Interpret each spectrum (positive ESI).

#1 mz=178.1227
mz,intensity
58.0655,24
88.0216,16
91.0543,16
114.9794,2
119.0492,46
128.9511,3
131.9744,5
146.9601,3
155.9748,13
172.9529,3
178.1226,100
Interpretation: The ion is C11H16NO+. Retention time: 2.0 min.
Possible structures for C11H16NO [M]+ (probability): trimethyl(phenacyl)azanium, C[N+](C)(C)CC(=O)c1ccccc1: 23% | (3-formylphenyl)methyl-trimethylazanium, C[N+](C)(C)Cc1cccc(C=O)c1: 18% | (2-formylphenyl)methyl-trimethylazanium, C[N+](C)(C)Cc1ccccc1C=O: 17% | (4-formylphenyl)methyl-trimethylazanium, C[N+](C)(C)Cc1ccc(C=O)cc1: 4% | something else: 38%
Assigned peaks: 58.0655 C3H8N+ | 91.0543 C7H7+ loss of C4H9NO | 119.0492 C8H7O+ loss of C3H9N | 178.1226 precursor

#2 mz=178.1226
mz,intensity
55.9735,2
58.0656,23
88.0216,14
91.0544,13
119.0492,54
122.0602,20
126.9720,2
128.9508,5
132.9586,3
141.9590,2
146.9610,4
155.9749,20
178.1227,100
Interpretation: The ion is C11H16NO+. Retention time: 2.3 min.
Possible structures for C11H16NO [M]+ (probability): trimethyl(phenacyl)azanium, C[N+](C)(C)CC(=O)c1ccccc1: 23% | (3-formylphenyl)methyl-trimethylazanium, C[N+](C)(C)Cc1cccc(C=O)c1: 18% | (2-formylphenyl)methyl-trimethylazanium, C[N+](C)(C)Cc1ccccc1C=O: 17% | (4-formylphenyl)methyl-trimethylazanium, C[N+](C)(C)Cc1ccc(C=O)cc1: 4% | something else: 38%
Assigned peaks: 58.0656 C3H8N+ | 91.0544 C7H7+ loss of C4H9NO | 119.0492 C8H7O+ loss of C3H9N | 122.0602 C7H8NO+ loss of C4H8 | 178.1227 precursor

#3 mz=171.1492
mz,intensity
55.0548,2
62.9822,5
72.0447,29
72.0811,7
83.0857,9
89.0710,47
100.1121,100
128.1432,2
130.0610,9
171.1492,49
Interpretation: C9H19N2O+; most likely C9H18N2O as [M+H]+. No structure assigned. Retention time: 2.6 min.
Assigned peaks: 72.0447 C3H6NO+ loss of C6H13N | 72.0811 C4H10N+ loss of C5H9NO | 83.0857 C6H11+ loss of C3H8N2O | 89.0710 C3H9N2O+ loss of C6H10 | 100.1121 C6H14N+ loss of C3H5NO | 171.1492 precursor

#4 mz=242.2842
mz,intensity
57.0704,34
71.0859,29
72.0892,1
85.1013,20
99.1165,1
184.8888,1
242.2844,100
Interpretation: The ion is C16H36N+. Class: Organonitrogen compounds. Retention time: 2.6 min.
Assigned peaks: 57.0704 C4H9+ | 71.0859 C5H11+ | 85.1013 C6H13+ | 242.2844 precursor

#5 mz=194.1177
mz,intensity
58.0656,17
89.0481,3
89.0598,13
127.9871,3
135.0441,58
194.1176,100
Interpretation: C11H16NO2+; most likely C11H15NO2 as [M+H]+. No structure assigned. Retention time: 2.7 min.
Possible structures for C11H15NO2 [M+H]+ (probability): 1,3-Benzodioxolylbutanamine, CCC(N)Cc1ccc2c(c1)OCO2: 25% | CNC(C)Cc1cccc(C(=O)O)c1 (in silico): 3% | something else: 72%
Assigned peaks: 58.0656 C3H8N+ | 135.0441 C8H7O2+ loss of C3H9N | 194.1176 precursor

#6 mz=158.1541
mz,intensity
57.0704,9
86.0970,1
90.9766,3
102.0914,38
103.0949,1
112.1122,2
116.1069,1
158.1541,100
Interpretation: C9H20NO+; most likely C9H19NO as [M+H]+. No structure assigned. Retention time: 2.7 min.
Assigned peaks: 57.0704 C4H9+ | 102.0914 C5H12NO+ loss of C4H8 | 112.1122 C7H14N+ loss of C2H6O | 158.1541 precursor

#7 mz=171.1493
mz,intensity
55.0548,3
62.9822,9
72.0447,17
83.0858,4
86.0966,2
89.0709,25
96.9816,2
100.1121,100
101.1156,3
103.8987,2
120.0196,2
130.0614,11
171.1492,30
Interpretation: C9H19N2O+; most likely C9H18N2O as [M+H]+. No structure assigned. Retention time: 2.8 min.
Assigned peaks: 72.0447 C3H6NO+ loss of C6H13N | 83.0858 C6H11+ loss of C3H8N2O | 89.0709 C3H9N2O+ loss of C6H10 | 100.1121 C6H14N+ loss of C3H5NO | 171.1492 precursor

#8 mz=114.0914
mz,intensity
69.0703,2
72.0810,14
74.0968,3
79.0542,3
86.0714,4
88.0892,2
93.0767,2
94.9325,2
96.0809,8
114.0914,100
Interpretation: C6H12NO+; most likely C6H11NO as [M+H]+. No structure assigned. Retention time: 2.9 min.
Possible structures for C6H11NO [M+H]+ (probability): 1-(3,3-dimethylaziridin-2-yl)ethanone, CC(=O)C1NC1(C)C: 12% | Caprolactam, OC1=NCCCCC1: 4% | something else: 84%
Assigned peaks: 69.0703 C5H9+ loss of CH3NO | 72.0810 C4H10N+ loss of C2H2O | 79.0542 C6H7+ loss of H2O + NH3 | 96.0809 C6H10N+ loss of H2O | 114.0914 precursor

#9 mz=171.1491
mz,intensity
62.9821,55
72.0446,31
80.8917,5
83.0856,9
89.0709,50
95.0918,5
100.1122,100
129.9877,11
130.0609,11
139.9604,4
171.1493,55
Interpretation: C9H19N2O+; most likely C9H18N2O as [M+H]+. No structure assigned. Retention time: 3.3 min.
Assigned peaks: 72.0446 C3H6NO+ loss of C6H13N | 83.0856 C6H11+ loss of C3H8N2O | 89.0709 C3H9N2O+ loss of C6H10 | 100.1122 C6H14N+ loss of C3H5NO | 171.1493 precursor

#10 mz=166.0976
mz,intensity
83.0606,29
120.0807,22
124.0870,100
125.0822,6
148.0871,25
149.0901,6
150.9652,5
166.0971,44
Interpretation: C8H12N3O+; most likely C8H11N3O as [M+H]+. No structure assigned. Retention time: 3.5 min.
Assigned peaks: 83.0606 C4H7N2+ loss of C4H5NO | 124.0870 C6H10N3+ loss of C2H2O | 148.0871 C8H10N3+ loss of H2O | 166.0971 precursor

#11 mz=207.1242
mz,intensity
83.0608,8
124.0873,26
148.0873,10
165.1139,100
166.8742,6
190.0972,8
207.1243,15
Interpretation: The ion is C10H15N4O+. Retention time: 3.5 min.
Assigned peaks: 83.0608 C4H7N2+ | 124.0873 C6H10N3+ loss of C4H5NO | 148.0873 C8H10N3+ loss of C2H5NO | 165.1139 C8H13N4+ loss of C2H2O | 190.0972 C10H12N3O+ loss of NH3 | 207.1243 precursor

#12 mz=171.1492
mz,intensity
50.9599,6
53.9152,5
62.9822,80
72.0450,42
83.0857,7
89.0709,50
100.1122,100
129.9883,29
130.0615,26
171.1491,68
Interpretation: C9H19N2O+; most likely C9H18N2O as [M+H]+. No structure assigned. Retention time: 3.6 min.
Assigned peaks: 72.0450 C3H6NO+ loss of C6H13N | 83.0857 C6H11+ loss of C3H8N2O | 89.0709 C3H9N2O+ loss of C6H10 | 100.1122 C6H14N+ loss of C3H5NO | 171.1491 precursor

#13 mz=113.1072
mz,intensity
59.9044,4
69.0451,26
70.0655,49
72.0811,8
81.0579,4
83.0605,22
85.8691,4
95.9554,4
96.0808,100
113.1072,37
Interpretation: C6H13N2+; most likely C6H12N2 as [M+H]+. No structure assigned. Retention time: 4.2 min.
Possible structures for C6H12N2 [M+H]+ (probability): 2,4,5-trimethyl-2,3-dihydro-1H-imidazole, CC1=C(C)NC(C)N1: 6% | 5,6-dimethyl-1,2,3,6-tetrahydropyrazine, CC1=NCCNC1C: 6% | something else: 88%
Assigned peaks: 69.0451 C3H5N2+ loss of C3H8 | 70.0655 C4H8N+ loss of C2H5N | 72.0811 C4H10N+ loss of C2H3N | 83.0605 C4H7N2+ loss of C2H6 | 96.0808 C6H10N+ loss of NH3 | 113.1072 precursor

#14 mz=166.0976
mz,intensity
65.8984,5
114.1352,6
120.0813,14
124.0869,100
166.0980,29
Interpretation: C8H12N3O+; most likely C8H11N3O as [M+H]+. No structure assigned. Retention time: 4.5 min.
Possible structures for C8H11N3O [M+H]+ (probability): CC(=O)Nc1ccc(C)c(N)n1 (in silico): 7% | CC(=O)Nc1nc(N)ccc1C (in silico): 3% | something else: 90%
Assigned peaks: 124.0869 C6H10N3+ loss of C2H2O | 166.0980 precursor

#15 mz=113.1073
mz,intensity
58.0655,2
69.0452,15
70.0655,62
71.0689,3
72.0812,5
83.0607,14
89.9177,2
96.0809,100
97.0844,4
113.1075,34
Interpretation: C6H13N2+; most likely C6H12N2 as [M+H]+. No structure assigned. Retention time: 4.5 min.
Possible structures for C6H12N2 [M+H]+ (probability): 2,4,5-trimethyl-2,3-dihydro-1H-imidazole, CC1=C(C)NC(C)N1: 6% | 5,6-dimethyl-1,2,3,6-tetrahydropyrazine, CC1=NCCNC1C: 6% | something else: 88%
Assigned peaks: 69.0452 C3H5N2+ loss of C3H8 | 70.0655 C4H8N+ loss of C2H5N | 72.0812 C4H10N+ loss of C2H3N | 83.0607 C4H7N2+ loss of C2H6 | 96.0809 C6H10N+ loss of NH3 | 113.1075 precursor

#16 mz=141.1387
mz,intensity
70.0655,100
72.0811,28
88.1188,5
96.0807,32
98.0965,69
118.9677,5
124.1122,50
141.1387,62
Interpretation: C8H17N2+; most likely C8H16N2 as [M+H]+. No structure assigned. Retention time: 4.6 min.
Assigned peaks: 70.0655 C4H8N+ loss of C4H9N | 72.0811 C4H10N+ loss of C4H7N | 96.0807 C6H10N+ loss of C2H7N | 98.0965 C6H12N+ loss of C2H5N | 124.1122 C8H14N+ loss of NH3 | 141.1387 precursor

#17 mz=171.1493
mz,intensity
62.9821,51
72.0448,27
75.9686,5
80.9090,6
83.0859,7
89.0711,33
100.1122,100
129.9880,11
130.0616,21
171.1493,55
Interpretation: C9H19N2O+; most likely C9H18N2O as [M+H]+. No structure assigned. Retention time: 4.6 min.
Assigned peaks: 72.0448 C3H6NO+ loss of C6H13N | 83.0859 C6H11+ loss of C3H8N2O | 89.0711 C3H9N2O+ loss of C6H10 | 100.1122 C6H14N+ loss of C3H5NO | 171.1493 precursor

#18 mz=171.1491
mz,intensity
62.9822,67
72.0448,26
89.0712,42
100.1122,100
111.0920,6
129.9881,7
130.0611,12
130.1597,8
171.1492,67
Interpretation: C9H19N2O+; most likely C9H18N2O as [M+H]+. No structure assigned. Retention time: 5.1 min.
Assigned peaks: 72.0448 C3H6NO+ loss of C6H13N | 89.0712 C3H9N2O+ loss of C6H10 | 100.1122 C6H14N+ loss of C3H5NO | 111.0920 C6H11N2+ loss of C3H8O | 171.1492 precursor

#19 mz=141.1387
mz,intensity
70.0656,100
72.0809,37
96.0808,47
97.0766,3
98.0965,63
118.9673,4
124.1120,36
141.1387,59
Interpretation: C8H17N2+; most likely C8H16N2 as [M+H]+. No structure assigned. Retention time: 5.2 min.
Assigned peaks: 70.0656 C4H8N+ loss of C4H9N | 72.0809 C4H10N+ loss of C4H7N | 96.0808 C6H10N+ loss of C2H7N | 98.0965 C6H12N+ loss of C2H5N | 124.1120 C8H14N+ loss of NH3 | 141.1387 precursor

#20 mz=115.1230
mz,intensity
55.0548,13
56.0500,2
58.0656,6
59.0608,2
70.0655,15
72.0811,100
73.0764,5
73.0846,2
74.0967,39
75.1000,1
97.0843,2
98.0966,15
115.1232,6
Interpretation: The ion is C6H15N2+. Retention time: 5.5 min.
Assigned peaks: 55.0548 C4H7+ loss of C2H8N2 | 58.0656 C3H8N+ loss of C3H7N | 70.0655 C4H8N+ loss of C2H7N | 72.0811 C4H10N+ loss of C2H5N | 73.0764 C3H9N2+ loss of C3H6 | 74.0967 C4H12N+ loss of C2H3N | 98.0966 C6H12N+ loss of NH3 | 115.1232 precursor

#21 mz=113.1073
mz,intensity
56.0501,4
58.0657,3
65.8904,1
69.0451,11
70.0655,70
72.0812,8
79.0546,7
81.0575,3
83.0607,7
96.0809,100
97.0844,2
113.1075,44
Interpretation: C6H13N2+; most likely C6H12N2 as [M+H]+. No structure assigned. Retention time: 5.5 min.
Possible structures for C6H12N2 [M+H]+ (probability): 2,4,5-trimethyl-2,3-dihydro-1H-imidazole, CC1=C(C)NC(C)N1: 6% | 5,6-dimethyl-1,2,3,6-tetrahydropyrazine, CC1=NCCNC1C: 6% | something else: 88%
Assigned peaks: 69.0451 C3H5N2+ loss of C3H8 | 70.0655 C4H8N+ loss of C2H5N | 72.0812 C4H10N+ loss of C2H3N | 83.0607 C4H7N2+ loss of C2H6 | 96.0809 C6H10N+ loss of NH3 | 113.1075 precursor

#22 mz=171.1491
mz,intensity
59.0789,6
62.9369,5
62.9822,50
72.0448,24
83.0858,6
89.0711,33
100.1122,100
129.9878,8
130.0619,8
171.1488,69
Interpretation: C9H19N2O+; most likely C9H18N2O as [M+H]+. No structure assigned. Retention time: 5.6 min.
Assigned peaks: 72.0448 C3H6NO+ loss of C6H13N | 83.0858 C6H11+ loss of C3H8N2O | 89.0711 C3H9N2O+ loss of C6H10 | 100.1122 C6H14N+ loss of C3H5NO | 171.1488 precursor

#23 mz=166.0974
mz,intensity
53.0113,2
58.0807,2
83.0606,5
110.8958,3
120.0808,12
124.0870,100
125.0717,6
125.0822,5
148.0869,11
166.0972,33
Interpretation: C8H12N3O+; most likely C8H11N3O as [M+H]+. No structure assigned. Retention time: 5.7 min.
Possible structures for C8H11N3O [M+H]+ (probability): N-(2,5-dimethylpyrimidin-4-yl)acetamide, CC(=O)Nc1nc(C)ncc1C (in silico): 9% | CC(=O)Nc1cnc(C)nc1C (in silico): 4% | CC(=O)Nc1nc(C)cnc1C (in silico): 4% | something else: 83%
Assigned peaks: 83.0606 C4H7N2+ loss of C4H5NO | 124.0870 C6H10N3+ loss of C2H2O | 125.0717 C6H9N2O+ loss of C2H3N | 148.0869 C8H10N3+ loss of H2O | 166.0972 precursor

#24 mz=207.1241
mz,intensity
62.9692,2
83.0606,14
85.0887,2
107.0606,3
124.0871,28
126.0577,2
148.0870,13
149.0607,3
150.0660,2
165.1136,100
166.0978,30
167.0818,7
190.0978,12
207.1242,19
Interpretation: The ion is C10H15N4O+. Retention time: 5.8 min.
Assigned peaks: 83.0606 C4H7N2+ | 124.0871 C6H10N3+ loss of C4H5NO | 148.0870 C8H10N3+ loss of C2H5NO | 165.1136 C8H13N4+ loss of C2H2O | 166.0978 C8H12N3O+ loss of C2H3N | 190.0978 C10H12N3O+ loss of NH3 | 207.1242 precursor

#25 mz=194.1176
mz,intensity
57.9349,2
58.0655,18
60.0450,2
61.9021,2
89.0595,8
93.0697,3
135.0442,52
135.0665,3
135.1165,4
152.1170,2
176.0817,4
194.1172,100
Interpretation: The ion is C11H16NO2+. Retention time: 5.8 min.
Possible structures (probability): (3-carboxyphenyl)methyl-trimethylazanium, C[N+](C)(C)Cc1cccc(C(=O)O)c1 as [M]+: 22% | (4-carboxyphenyl)methyl-trimethylazanium, C[N+](C)(C)Cc1ccc(C(=O)O)cc1 as [M]+: 17% | 1,3-Benzodioxolylbutanamine, CCC(N)Cc1ccc2c(c1)OCO2 as [M+H]+: 11% | C[N+](C)(C)CC(=O)c1ccc(O)cc1 as [M]+ (in silico): 3% | something else: 47%
Assigned peaks: 58.0655 C3H8N+ | 93.0697 C7H9+ | 135.0442 C8H7O2+ loss of C3H9N | 135.1165 C10H15+ loss of CHNO2 | 194.1172 precursor

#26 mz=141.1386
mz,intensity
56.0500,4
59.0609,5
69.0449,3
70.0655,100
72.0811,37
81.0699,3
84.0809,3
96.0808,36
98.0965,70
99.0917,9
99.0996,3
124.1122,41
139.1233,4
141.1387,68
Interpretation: C8H17N2+; most likely C8H16N2 as [M+H]+. No structure assigned. Retention time: 5.8 min.
Assigned peaks: 56.0500 C3H6N+ loss of C5H11N | 59.0609 C2H7N2+ loss of C6H10 | 70.0655 C4H8N+ loss of C4H9N | 72.0811 C4H10N+ loss of C4H7N | 96.0808 C6H10N+ loss of C2H7N | 98.0965 C6H12N+ loss of C2H5N | 99.0917 C5H11N2+ loss of C3H6 | 124.1122 C8H14N+ loss of NH3 | 141.1387 precursor

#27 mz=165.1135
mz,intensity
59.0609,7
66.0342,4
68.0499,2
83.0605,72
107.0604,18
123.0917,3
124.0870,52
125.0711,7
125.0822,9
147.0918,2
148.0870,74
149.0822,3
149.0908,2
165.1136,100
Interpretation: The ion is C8H13N4+. Retention time: 5.8 min.
Assigned peaks: 59.0609 C2H7N2+ | 66.0342 C4H4N+ loss of C4H9N3 | 83.0605 C4H7N2+ loss of C4H6N2 | 107.0604 C6H7N2+ loss of C2H6N2 | 124.0870 C6H10N3+ loss of C2H3N | 125.0822 C5H9N4+ loss of C3H4 | 148.0870 C8H10N3+ loss of NH3 | 165.1136 precursor

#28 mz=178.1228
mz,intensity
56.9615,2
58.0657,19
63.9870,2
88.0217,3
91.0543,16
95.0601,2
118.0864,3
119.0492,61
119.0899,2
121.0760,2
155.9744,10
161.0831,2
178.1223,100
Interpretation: The ion is C11H16NO+. Retention time: 5.9 min.
Possible structures for C11H16NO [M]+ (probability): (3-formylphenyl)methyl-trimethylazanium, C[N+](C)(C)Cc1cccc(C=O)c1: 34% | (2-formylphenyl)methyl-trimethylazanium, C[N+](C)(C)Cc1ccccc1C=O: 27% | trimethyl(phenacyl)azanium, C[N+](C)(C)CC(=O)c1ccccc1: 16% | (4-formylphenyl)methyl-trimethylazanium, C[N+](C)(C)Cc1ccc(C=O)cc1: 4% | something else: 19%
Assigned peaks: 58.0657 C3H8N+ | 91.0543 C7H7+ loss of C4H9NO | 119.0492 C8H7O+ loss of C3H9N | 178.1223 precursor

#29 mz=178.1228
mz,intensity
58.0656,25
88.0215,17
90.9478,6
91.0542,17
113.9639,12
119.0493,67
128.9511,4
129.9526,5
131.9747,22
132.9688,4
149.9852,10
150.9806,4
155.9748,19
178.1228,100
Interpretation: The ion is C11H16NO+. Retention time: 8.1 min.
Possible structures for C11H16NO [M]+ (probability): (2-formylphenyl)methyl-trimethylazanium, C[N+](C)(C)Cc1ccccc1C=O: 30% | (3-formylphenyl)methyl-trimethylazanium, C[N+](C)(C)Cc1cccc(C=O)c1: 27% | trimethyl(phenacyl)azanium, C[N+](C)(C)CC(=O)c1ccccc1: 10% | (4-formylphenyl)methyl-trimethylazanium, C[N+](C)(C)Cc1ccc(C=O)cc1: 8% | something else: 25%
Assigned peaks: 58.0656 C3H8N+ | 91.0542 C7H7+ loss of C4H9NO | 119.0493 C8H7O+ loss of C3H9N | 178.1228 precursor

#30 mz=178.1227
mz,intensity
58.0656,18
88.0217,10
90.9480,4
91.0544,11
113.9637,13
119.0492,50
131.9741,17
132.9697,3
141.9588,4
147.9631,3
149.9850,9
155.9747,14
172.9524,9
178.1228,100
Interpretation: The ion is C11H16NO+. Retention time: 8.6 min.
Possible structures for C11H16NO [M]+ (probability): (2-formylphenyl)methyl-trimethylazanium, C[N+](C)(C)Cc1ccccc1C=O: 30% | (3-formylphenyl)methyl-trimethylazanium, C[N+](C)(C)Cc1cccc(C=O)c1: 27% | trimethyl(phenacyl)azanium, C[N+](C)(C)CC(=O)c1ccccc1: 10% | (4-formylphenyl)methyl-trimethylazanium, C[N+](C)(C)Cc1ccc(C=O)cc1: 8% | something else: 25%
Assigned peaks: 58.0656 C3H8N+ | 91.0544 C7H7+ loss of C4H9NO | 119.0492 C8H7O+ loss of C3H9N | 178.1228 precursor

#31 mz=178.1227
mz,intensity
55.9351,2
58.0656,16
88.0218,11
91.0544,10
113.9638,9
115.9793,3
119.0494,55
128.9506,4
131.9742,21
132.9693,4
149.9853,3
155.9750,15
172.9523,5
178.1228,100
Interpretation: The ion is C11H16NO+. Retention time: 8.9 min.
Possible structures for C11H16NO [M]+ (probability): (2-formylphenyl)methyl-trimethylazanium, C[N+](C)(C)Cc1ccccc1C=O: 30% | (3-formylphenyl)methyl-trimethylazanium, C[N+](C)(C)Cc1cccc(C=O)c1: 27% | trimethyl(phenacyl)azanium, C[N+](C)(C)CC(=O)c1ccccc1: 10% | (4-formylphenyl)methyl-trimethylazanium, C[N+](C)(C)Cc1ccc(C=O)cc1: 8% | something else: 25%
Assigned peaks: 58.0656 C3H8N+ | 91.0544 C7H7+ loss of C4H9NO | 119.0494 C8H7O+ loss of C3H9N | 178.1228 precursor

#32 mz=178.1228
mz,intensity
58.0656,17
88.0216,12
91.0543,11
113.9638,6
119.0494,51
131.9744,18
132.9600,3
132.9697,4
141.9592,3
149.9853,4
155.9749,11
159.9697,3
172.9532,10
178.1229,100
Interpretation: The ion is C11H16NO+. Retention time: 9.2 min.
Possible structures for C11H16NO [M]+ (probability): (2-formylphenyl)methyl-trimethylazanium, C[N+](C)(C)Cc1ccccc1C=O: 30% | (3-formylphenyl)methyl-trimethylazanium, C[N+](C)(C)Cc1cccc(C=O)c1: 27% | trimethyl(phenacyl)azanium, C[N+](C)(C)CC(=O)c1ccccc1: 10% | (4-formylphenyl)methyl-trimethylazanium, C[N+](C)(C)Cc1ccc(C=O)cc1: 8% | something else: 25%
Assigned peaks: 58.0656 C3H8N+ | 91.0543 C7H7+ loss of C4H9NO | 119.0494 C8H7O+ loss of C3H9N | 178.1229 precursor

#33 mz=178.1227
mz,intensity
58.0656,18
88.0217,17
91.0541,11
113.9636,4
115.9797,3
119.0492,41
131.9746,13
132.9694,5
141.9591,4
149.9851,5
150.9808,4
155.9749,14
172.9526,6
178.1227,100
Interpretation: The ion is C11H16NO+. Retention time: 9.5 min.
Possible structures for C11H16NO [M]+ (probability): (2-formylphenyl)methyl-trimethylazanium, C[N+](C)(C)Cc1ccccc1C=O: 29% | (3-formylphenyl)methyl-trimethylazanium, C[N+](C)(C)Cc1cccc(C=O)c1: 23% | trimethyl(phenacyl)azanium, C[N+](C)(C)CC(=O)c1ccccc1: 12% | (4-formylphenyl)methyl-trimethylazanium, C[N+](C)(C)Cc1ccc(C=O)cc1: 4% | something else: 32%
Assigned peaks: 58.0656 C3H8N+ | 91.0541 C7H7+ loss of C4H9NO | 119.0492 C8H7O+ loss of C3H9N | 178.1227 precursor
